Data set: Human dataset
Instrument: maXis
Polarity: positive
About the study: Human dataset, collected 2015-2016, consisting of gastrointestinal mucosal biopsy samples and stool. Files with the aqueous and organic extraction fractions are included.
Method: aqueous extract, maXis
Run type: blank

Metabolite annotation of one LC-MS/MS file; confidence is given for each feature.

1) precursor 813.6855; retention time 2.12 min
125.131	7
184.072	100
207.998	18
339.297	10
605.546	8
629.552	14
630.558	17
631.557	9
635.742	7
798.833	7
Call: [M+H]+ of SM 42:2;O2, C47H93N2O6P (rule-based lipid annotation).
Peak assignments: m/z 184.072 C5H15NO4P+; m/z 339.297 C20H39N2O2+; m/z 630.558 C37H77NO4P+

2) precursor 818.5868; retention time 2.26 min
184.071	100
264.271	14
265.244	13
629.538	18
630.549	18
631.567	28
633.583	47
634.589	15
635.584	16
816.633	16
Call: Level 3: PS 38:1 | C44H84NO10P | [M+H]+.
Peak assignments: m/z 631.567 C41H75O4+; m/z 633.583 C41H77O4+

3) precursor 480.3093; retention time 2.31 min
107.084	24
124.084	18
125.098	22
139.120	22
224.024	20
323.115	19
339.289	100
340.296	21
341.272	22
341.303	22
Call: [M+H]+ of LPE 18:1, C23H46NO7P (rule-based lipid annotation).
Peak assignments: m/z 339.289 C21H39O3+; m/z 341.303 C21H41O3+

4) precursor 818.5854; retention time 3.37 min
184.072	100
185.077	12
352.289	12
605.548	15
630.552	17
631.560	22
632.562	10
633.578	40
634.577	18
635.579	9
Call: Fragments are those of a phosphatidylserine. Mass fits PS 38:1, C44H84NO10P, as [M+H]+.
Peak assignments: m/z 605.548 C39H73O4+; m/z 630.552 C37H77NO4P+; m/z 633.578 C41H77O4+; m/z 634.577 C40H76NO4+

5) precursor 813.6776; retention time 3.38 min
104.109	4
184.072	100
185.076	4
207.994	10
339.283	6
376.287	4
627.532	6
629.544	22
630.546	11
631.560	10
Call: SM 42:2;O2, C47H93N2O6P, [M+H]+; sphingomyelin by its class-specific fragments.
Peak assignments: m/z 184.072 C5H15NO4P+

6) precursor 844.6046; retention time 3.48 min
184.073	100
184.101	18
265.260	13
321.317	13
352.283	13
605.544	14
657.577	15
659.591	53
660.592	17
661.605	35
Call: Fragments are those of a phosphatidylserine. Mass fits PS 40:2, C46H86NO10P, as [M+H]+. Sum composition; the individual chains are not resolved.
Peak assignments: m/z 352.283 C21H38NO3+; m/z 657.577 C43H77O4+

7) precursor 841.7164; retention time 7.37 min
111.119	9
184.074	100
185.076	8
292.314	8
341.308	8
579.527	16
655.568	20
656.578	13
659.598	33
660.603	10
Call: Lipid: SM 44:2;O2 (C49H97N2O6P, [M+H]+).
Peak assignments: m/z 184.074 C5H15NO4P+

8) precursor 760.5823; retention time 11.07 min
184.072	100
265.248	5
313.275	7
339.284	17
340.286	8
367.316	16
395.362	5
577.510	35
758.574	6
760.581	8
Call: Lipid: PC 34:1 (C42H82NO8P, [M+H]+).
Peak assignments: m/z 184.072 C5H15NO4P+

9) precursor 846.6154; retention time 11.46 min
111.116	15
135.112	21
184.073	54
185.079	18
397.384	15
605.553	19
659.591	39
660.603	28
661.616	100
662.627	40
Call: Level 3: PS 40:1 | C46H88NO10P | [M+H]+. Only the total of carbons and double bonds is known.
Peak assignments: m/z 111.116 C8H15+; m/z 397.384 C29H49+; m/z 605.553 C39H73O4+; m/z 660.603 C39H83NO4P+; m/z 661.616 C43H81O4+

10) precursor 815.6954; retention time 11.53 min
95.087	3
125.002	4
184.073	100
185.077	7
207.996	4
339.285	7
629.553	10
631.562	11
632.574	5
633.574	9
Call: Level 3: SM 42:1;O2 | C47H95N2O6P | [M+H]+.
Peak assignments: m/z 184.073 C5H15NO4P+; m/z 632.574 C37H79NO4P+

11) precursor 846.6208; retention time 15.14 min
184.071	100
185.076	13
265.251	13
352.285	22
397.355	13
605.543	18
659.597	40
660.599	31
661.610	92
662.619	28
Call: Fragments are those of a phosphatidylserine. Mass fits PS 40:1, C46H88NO10P, as [M+H]+.
Peak assignments: m/z 265.251 C18H33O+; m/z 352.285 C21H38NO3+; m/z 659.597 C43H79O4+; m/z 660.599 C39H83NO4P+; m/z 661.610 C43H81O4+; m/z 662.619 C39H85NO4P+

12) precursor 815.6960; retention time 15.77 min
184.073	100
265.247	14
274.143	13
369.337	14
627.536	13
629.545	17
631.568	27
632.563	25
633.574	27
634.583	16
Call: Fragments are those of a sphingomyelin. Mass fits SM 42:1;O2, C47H95N2O6P, as [M+H]+.
Peak assignments: m/z 184.073 C5H15NO4P+; m/z 274.143 C16H20NO3+; m/z 634.583 C37H81NO4P+

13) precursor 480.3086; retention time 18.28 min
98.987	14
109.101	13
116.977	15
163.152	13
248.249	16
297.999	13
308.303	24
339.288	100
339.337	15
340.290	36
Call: Lipid: LPE 18:1 (C23H46NO7P, [M+H]+).
Peak assignments: m/z 109.101 C8H13+; m/z 339.288 C21H39O3+
